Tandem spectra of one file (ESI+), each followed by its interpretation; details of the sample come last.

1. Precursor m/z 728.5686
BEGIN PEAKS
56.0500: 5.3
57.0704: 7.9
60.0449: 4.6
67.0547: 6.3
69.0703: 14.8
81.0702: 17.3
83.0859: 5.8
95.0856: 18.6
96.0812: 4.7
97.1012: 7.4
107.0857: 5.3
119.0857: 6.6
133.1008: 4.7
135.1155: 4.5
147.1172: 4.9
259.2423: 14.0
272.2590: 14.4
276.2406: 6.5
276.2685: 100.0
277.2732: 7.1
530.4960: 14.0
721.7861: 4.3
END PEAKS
Lipid HexCer 35:2;O3 (C41H77NO9, [M+H]+); chains and positions are not fixed. (p = 0.92). Retention time: 9.5 min.

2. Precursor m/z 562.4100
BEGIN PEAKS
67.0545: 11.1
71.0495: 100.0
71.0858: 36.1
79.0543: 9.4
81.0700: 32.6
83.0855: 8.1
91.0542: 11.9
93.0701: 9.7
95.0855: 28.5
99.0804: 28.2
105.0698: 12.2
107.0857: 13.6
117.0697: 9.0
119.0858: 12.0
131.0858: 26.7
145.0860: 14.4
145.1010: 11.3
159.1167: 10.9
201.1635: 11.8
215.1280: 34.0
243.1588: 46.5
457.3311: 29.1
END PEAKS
Peaks explained: 457.3311 C29H45O4+, 243.1588 C13H23O4+, 215.1280 C11H19O4+, 81.0700 C6H9+, 71.0858 C5H11+, 71.0495 C4H7O+. Best ion formula, uncertain: C33H56NO6+. (p = 0.57). Retention time: 9.5 min.

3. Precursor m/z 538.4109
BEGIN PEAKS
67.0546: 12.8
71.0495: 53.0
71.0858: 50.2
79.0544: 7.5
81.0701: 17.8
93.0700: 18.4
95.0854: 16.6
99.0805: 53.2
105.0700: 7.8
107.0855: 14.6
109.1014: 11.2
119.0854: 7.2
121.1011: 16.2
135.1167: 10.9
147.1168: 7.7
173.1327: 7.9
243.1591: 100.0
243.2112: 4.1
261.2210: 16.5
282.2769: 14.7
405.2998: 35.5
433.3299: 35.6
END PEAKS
Assigned ions: 243.1591 C13H23O4+, 99.0805 C6H11O+, 71.0858 C5H11+, 71.0495 C4H7O+. Composition C31H56NO6+; not identified further. Likely class: Glycerolipids. (p = 1.00). Retention time: 9.6 min.

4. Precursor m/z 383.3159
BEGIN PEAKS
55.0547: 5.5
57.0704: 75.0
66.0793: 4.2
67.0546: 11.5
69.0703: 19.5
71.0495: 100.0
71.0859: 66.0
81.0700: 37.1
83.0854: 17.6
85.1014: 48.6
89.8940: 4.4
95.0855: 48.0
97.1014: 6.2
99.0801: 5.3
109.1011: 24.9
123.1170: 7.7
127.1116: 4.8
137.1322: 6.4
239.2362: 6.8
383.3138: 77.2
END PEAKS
Peaks explained: 71.0859 C5H11+, 71.0495 C4H7O+, 57.0704 C4H9+. Composition C23H43O4+; not identified further. May be an in-source fragment. (p = 1.00). Retention time: 9.6 min.

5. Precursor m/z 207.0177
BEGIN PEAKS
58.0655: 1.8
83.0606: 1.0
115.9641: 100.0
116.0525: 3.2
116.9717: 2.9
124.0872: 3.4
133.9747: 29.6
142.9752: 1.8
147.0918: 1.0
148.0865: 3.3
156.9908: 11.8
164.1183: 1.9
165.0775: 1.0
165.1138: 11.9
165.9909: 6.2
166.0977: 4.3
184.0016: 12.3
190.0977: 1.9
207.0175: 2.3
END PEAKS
Not annotated. Retention time: 9.6 min.

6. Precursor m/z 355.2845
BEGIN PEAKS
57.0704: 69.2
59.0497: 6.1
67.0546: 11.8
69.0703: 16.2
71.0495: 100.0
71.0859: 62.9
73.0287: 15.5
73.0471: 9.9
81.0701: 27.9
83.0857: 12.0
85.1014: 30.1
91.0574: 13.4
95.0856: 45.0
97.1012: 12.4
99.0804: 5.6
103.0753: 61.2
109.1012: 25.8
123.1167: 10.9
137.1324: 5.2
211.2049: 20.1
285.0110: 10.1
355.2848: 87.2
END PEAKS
Fragment formulas: 71.0859 C5H11+, 71.0495 C4H7O+, 57.0704 C4H9+. Composition C21H39O4+; not identified further. May be an in-source fragment. (p = 1.00). Retention time: 9.6 min.

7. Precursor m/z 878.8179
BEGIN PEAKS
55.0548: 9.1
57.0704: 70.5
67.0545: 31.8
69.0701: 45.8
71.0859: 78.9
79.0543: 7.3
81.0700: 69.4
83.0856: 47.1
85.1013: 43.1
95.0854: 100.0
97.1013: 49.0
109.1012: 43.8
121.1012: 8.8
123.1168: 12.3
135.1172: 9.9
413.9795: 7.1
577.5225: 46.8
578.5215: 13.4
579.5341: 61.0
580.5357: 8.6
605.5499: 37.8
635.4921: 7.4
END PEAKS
Fragment formulas: 95.0854 C7H11+, 71.0859 C5H11+, 57.0704 C4H9+. [M+NH4]+ of TG 52:1, C55H104O6 (rule-based lipid annotation). Only the total of carbons and double bonds is known. Retention time: 9.6 min.

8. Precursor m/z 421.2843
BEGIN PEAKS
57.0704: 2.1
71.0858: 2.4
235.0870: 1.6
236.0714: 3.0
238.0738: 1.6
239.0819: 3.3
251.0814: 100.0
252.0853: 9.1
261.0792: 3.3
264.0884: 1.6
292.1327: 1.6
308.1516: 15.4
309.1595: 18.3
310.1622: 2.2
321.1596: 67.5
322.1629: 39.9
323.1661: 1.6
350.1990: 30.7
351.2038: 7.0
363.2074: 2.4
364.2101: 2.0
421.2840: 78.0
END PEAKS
Assigned ions: 321.1596 C20H21N2O2+, 251.0814 C15H11N2O2+. Likely formula C27H36N2O2 ([M+H]+, ion C27H37N2O2+). Likely class: Anthracenes. (p = 0.99). Retention time: 9.7 min.
Ranked candidates for C27H36N2O2 [M+H]+: 1-(2-ethylhexylamino)-4-(pentylamino)anthracene-9,10-dione, CCCCCNc1ccc(NCC(CC)CCCC)c2c1C(=O)c1ccccc1C2=O (0.10) | CCCCCCCCNc1ccc(NCCCCC)c2c1C(=O)c1ccccc1C2=O (in silico) (0.09) | CCCCC(CC)CNc1ccc(NCCC(C)C)c2c1C(=O)c1ccccc1C2=O (0.09) | something else (0.72)

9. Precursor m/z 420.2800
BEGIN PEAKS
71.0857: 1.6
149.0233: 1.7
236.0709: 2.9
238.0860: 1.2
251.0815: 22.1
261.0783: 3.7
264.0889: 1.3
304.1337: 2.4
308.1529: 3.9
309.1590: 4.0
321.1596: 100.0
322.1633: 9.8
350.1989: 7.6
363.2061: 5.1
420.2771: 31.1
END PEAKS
No annotation. Retention time: 9.7 min.

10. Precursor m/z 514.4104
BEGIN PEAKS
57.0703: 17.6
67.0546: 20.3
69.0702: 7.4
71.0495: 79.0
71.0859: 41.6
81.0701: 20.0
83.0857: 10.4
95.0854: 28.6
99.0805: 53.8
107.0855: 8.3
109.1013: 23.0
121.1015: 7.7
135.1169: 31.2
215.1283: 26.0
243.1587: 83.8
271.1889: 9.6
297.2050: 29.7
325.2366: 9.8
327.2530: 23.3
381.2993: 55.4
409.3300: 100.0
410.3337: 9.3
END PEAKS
Assigned ions: 409.3300 C25H45O4+, 381.2993 C23H41O4+, 243.1587 C13H23O4+, 99.0805 C6H11O+, 71.0859 C5H11+, 71.0495 C4H7O+. Composition C29H56NO6+; not identified further. (p = 0.98). Retention time: 9.7 min.

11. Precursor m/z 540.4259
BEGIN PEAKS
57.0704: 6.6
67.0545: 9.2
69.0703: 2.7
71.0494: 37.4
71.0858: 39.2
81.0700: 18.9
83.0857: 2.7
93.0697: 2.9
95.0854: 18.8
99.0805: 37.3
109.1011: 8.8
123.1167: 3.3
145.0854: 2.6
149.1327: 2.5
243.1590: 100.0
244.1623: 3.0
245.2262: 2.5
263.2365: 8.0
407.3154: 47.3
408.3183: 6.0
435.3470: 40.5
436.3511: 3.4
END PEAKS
Fragment formulas: 435.3470 C27H47O4+, 407.3154 C25H43O4+, 243.1590 C13H23O4+, 71.0858 C5H11+. Composition C31H58NO6+; not identified further. (p = 1.00). Retention time: 9.8 min.

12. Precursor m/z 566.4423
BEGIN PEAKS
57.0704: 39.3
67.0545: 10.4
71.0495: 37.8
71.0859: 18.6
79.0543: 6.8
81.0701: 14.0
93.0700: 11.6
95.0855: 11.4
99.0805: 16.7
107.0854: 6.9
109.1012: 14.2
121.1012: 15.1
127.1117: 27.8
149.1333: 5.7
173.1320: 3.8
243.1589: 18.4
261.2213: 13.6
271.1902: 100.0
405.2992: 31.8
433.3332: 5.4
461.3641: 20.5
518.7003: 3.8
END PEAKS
Assigned ions: 271.1902 C15H27O4+, 57.0704 C4H9+. Lipid: TG 30:3 (C33H56O6, [M+NH4]+). Retention time: 9.8 min.

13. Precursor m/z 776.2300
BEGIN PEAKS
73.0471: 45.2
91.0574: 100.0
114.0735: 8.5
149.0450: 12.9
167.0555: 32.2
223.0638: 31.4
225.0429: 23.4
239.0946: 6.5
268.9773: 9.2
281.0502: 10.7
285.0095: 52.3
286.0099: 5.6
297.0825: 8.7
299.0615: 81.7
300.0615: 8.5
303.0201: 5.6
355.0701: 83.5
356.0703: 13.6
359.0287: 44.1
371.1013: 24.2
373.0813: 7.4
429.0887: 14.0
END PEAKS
No annotation. Retention time: 9.9 min.

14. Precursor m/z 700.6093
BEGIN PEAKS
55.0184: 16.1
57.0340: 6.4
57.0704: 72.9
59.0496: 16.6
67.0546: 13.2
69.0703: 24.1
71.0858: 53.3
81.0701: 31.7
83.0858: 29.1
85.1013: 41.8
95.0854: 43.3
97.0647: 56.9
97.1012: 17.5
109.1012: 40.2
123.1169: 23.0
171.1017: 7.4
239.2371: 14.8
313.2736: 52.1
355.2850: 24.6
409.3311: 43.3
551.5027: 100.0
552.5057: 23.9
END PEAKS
Fragment formulas: 551.5027 C35H67O4+, 97.0647 C6H9O+, 71.0858 C5H11+, 57.0704 C4H9+. Composition C41H82NO7+; not identified further. Likely class: Glycerolipids. (p = 0.98). Retention time: 9.9 min.

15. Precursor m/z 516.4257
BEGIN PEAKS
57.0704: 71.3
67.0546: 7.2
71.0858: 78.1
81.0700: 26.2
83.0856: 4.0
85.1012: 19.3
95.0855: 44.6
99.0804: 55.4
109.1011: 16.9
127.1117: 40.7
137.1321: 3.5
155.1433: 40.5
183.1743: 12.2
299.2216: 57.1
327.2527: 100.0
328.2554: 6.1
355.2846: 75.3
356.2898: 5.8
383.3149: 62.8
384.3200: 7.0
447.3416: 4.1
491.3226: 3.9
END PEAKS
Main product ions: 355.2846 C21H39O4+, 327.2527 C19H35O4+, 71.0858 C5H11+. Likely formula C29H54O6 ([M+NH4]+, ion C29H58NO6+). (p = 0.94). Retention time: 9.9 min.

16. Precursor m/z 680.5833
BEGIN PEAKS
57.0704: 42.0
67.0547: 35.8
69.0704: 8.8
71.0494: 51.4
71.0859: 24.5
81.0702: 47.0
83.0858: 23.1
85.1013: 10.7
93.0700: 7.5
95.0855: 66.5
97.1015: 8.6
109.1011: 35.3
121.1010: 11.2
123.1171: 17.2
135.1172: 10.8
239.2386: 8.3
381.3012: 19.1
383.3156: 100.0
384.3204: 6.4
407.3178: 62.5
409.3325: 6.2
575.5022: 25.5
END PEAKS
Fragments: 383.3156 C23H43O4+, 95.0855 C7H11+. Likely formula C41H74O6 ([M+NH4]+, ion C41H78NO6+). (p = 0.99). Retention time: 9.9 min.

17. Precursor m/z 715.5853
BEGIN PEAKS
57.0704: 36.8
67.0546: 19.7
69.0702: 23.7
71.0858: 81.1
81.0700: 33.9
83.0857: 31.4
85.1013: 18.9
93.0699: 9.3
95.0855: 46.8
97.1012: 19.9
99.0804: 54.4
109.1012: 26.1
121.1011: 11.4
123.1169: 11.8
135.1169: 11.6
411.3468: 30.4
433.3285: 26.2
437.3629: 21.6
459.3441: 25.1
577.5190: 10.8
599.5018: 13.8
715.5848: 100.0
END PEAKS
Peaks explained: 99.0804 C6H11O+, 71.0858 C5H11+. Likely formula C43H80O6 ([M+Na]+, ion C43H80NaO6+). (p = 0.97). Retention time: 9.9 min.

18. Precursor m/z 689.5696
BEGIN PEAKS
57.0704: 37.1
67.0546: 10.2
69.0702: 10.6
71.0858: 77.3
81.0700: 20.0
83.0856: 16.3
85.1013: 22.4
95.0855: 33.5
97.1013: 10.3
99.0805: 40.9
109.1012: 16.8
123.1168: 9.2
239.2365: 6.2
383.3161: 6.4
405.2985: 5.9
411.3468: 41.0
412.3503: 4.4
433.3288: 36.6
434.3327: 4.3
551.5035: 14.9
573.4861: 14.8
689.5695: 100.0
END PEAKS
Fragment formulas: 433.3288 C25H46NaO4+, 411.3468 C25H47O4+, 99.0805 C6H11O+, 95.0855 C7H11+, 71.0858 C5H11+, 57.0704 C4H9+. Likely formula C41H78O6 ([M+Na]+, ion C41H78NaO6+). (p = 0.97). Retention time: 9.9 min.

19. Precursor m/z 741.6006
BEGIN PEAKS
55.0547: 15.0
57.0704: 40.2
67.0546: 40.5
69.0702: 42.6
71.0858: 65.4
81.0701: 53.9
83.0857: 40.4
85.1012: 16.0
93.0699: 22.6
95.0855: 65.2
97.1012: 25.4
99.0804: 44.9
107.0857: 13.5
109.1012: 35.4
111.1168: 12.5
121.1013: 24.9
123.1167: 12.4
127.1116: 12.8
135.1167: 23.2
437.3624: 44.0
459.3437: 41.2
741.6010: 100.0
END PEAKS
Peaks explained: 95.0855 C7H11+, 71.0858 C5H11+. Likely formula C45H82O6 ([M+Na]+, ion C45H82NaO6+). Likely class: Glycerolipids. (p = 0.94). Retention time: 9.9 min.

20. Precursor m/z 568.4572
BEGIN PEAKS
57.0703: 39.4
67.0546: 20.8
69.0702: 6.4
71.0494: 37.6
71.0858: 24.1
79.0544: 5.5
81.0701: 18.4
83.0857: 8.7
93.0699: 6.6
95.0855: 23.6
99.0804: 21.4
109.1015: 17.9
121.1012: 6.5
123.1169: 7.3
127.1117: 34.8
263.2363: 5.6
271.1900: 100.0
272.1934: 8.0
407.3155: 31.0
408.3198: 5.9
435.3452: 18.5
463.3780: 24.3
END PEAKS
triacylglycerol; TG 30:2; C33H58O6; [M+NH4]+. Retention time: 10.0 min.

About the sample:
Species: Escherichia coli
Instrument: Q Exactive
Preparation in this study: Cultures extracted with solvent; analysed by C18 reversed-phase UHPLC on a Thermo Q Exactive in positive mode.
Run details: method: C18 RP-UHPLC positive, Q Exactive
Title: cheese cultures - Jan 2018
